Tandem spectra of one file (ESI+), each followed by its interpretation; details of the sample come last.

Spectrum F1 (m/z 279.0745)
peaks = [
    (119.086,2),
    (123.116,2),
    (159.044,5),
    (165.045,4),
    (173.128,2),
    (181.072,2),
    (189.053,2),
    (209.073,2),
    (210.080,3),
    (211.067,2),
    (236.104,2),
    (239.058,3),
    (249.063,2,"C13H8F3N2+ (loss of CH2O)"),
    (252.062,2,"C13H9F3NO+ (loss of HCN)"),
    (259.067,6,"C14H9F2N2O+ (loss of HF)"),
    (264.051,18,"C13H7F3N2O+•"),
    (265.052,4),
    (277.146,2),
    (279.073,100,"precursor")
]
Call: The ion is C14H10F3N2O+. Class: Benzene and substituted derivatives. tR 4.9 min.
Structure candidates for C14H11F3N2O2 [M+H-H2O]+, most likely first: 0.30 Flunixin, Cc1c(Nc2ncccc2C(=O)O)cccc1C(F)(F)F; 0.70 none of these

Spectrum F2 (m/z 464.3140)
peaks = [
    (109.103,6),
    (122.095,5),
    (125.100,5),
    (130.063,6),
    (155.012,12),
    (165.047,14),
    (195.097,5),
    (292.300,100,"C20H38N+"),
    (293.303,26),
    (310.309,40),
    (311.314,11),
    (351.182,13),
    (369.196,8),
    (385.294,28),
    (390.275,7),
    (419.178,7),
    (446.304,5,"C23H45NO5P+ (loss of H2O)"),
    (448.379,6),
    (461.336,9),
    (462.328,5),
    (464.314,8,"precursor")
]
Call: Ion C23H47NO6P+, likely [M+H]+ of C23H46NO6P; structure open. Class: Glycerophospholipids. tR 6.8 min.
Structure candidates for C23H46NO6P [M+H]+, most likely first: 0.14 CCCCCC=CCC=CCCCCCCCCNCCOP(=O)(O)OCC(O)CO (in silico); 0.86 none of these

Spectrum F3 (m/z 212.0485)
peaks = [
    (70.066,7),
    (84.958,5),
    (92.048,8),
    (95.048,8,"C6H7O+"),
    (104.050,86,"C7H6N+"),
    (105.052,10),
    (120.044,6,"C7H6NO+ (loss of CH4N2OS)"),
    (131.060,100,"C8H7N2+ (loss of H3NO2S)"),
    (132.065,10),
    (146.047,5),
    (147.055,64,"C8H7N2O+ (loss of H3NOS)"),
    (148.063,6),
    (149.014,4),
    (151.031,6),
    (212.050,13,"precursor")
]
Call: Ion C8H10N3O2S+, likely [M+H]+ of C8H9N3O2S; structure open. tR 3.1 min.
Structure candidates for C8H9N3O2S [M+H]+, most likely first: 0.15 Cc1ccc2nc(S(N)(=O)=O)[nH]c2c1 (in silico); 0.07 2-amino-1H-indole-3-sulfonamide, Nc1[nH]c2ccccc2c1S(N)(=O)=O; 0.05 4-methyl-1H-benzimidazole-2-sulfonamide, Cc1cccc2[nH]c(S(N)(=O)=O)nc12; 0.73 none of these

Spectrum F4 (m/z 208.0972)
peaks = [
    (84.959,2),
    (103.054,13,"C8H7+"),
    (120.081,100,"C8H10N+ phenylalanine immonium"),
    (121.085,15),
    (131.052,3),
    (166.088,2)
]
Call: N-acetylphenylalanine, C11H13NO3, [M+H]+, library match (level 2). SMILES c1ccccc1CC(NC(C)=O)C(=O)O. (Organic acids and derivatives > Carboxylic acids and derivatives). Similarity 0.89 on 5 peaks. tR 3.1 min.

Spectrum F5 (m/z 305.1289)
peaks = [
    (130.065,100,"C9H8N+"),
    (131.068,10),
    (142.066,19,"C10H8N+"),
    (143.067,4),
    (144.081,3),
    (146.059,2),
    (160.075,31,"C10H10NO+"),
    (161.079,7),
    (164.042,2),
    (188.070,24),
    (189.072,10),
    (271.048,3)
]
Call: Ion C19H17N2O2+, likely [M+H]+ of C19H16N2O2; structure open. Class: Indoles and derivatives. tR 5.1 min.
Structure candidates for C19H16N2O2 [M+H]+, most likely first: 0.17 O=C(Cc1c[nH]c2ccccc12)OCc1c[nH]c2ccccc12 (in silico); 0.11 2-(Indol-3-ylmethyl)indol-3-ylacetic acid, O=C(O)Cc1c(Cc2c[nH]c3ccccc23)[nH]c2ccccc12; 0.72 none of these

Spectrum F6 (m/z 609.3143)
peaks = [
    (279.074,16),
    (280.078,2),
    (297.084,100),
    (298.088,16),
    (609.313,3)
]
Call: Precursor ion composition C23H47F2N4O12+; no structure assigned. tR 7.6 min.

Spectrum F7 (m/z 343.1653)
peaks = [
    (93.058,9),
    (107.061,4,"C6H7N2+"),
    (167.074,3),
    (168.080,58,"C12H10N+"),
    (169.083,9),
    (180.080,6,"C13H10N+"),
    (184.100,9),
    (185.107,100,"C12H13N2+"),
    (186.110,13),
    (195.091,12,"C13H11N2+"),
    (196.097,3),
    (197.106,2),
    (224.093,6,"C11H14NO4+"),
    (253.170,3),
    (263.154,3)
]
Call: Ion C19H23N2O4+, likely [M+H]+ of C19H22N2O4; structure open. tR 5.3 min.
Structure candidates for C19H22N2O4 [M+H]+, most likely first: 0.15 CCCCC(O)(C(=O)O)C(=O)N(c1ccccc1)c1ccccc1N (in silico); 0.04 2-[anilino(phenyl)carbamoyl]-2-hydroxyhexanoic acid, CCCCC(O)(C(=O)O)C(=O)N(Nc1ccccc1)c1ccccc1; 0.81 none of these

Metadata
Organism listed for the study: Rhinoceros
Acquired on: maXis
Preparation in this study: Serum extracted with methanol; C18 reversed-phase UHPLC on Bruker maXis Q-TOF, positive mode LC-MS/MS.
Treatment: digested
Material: serum
Extract: methanol
Project: SD Zoo - Rhino serum - 2020
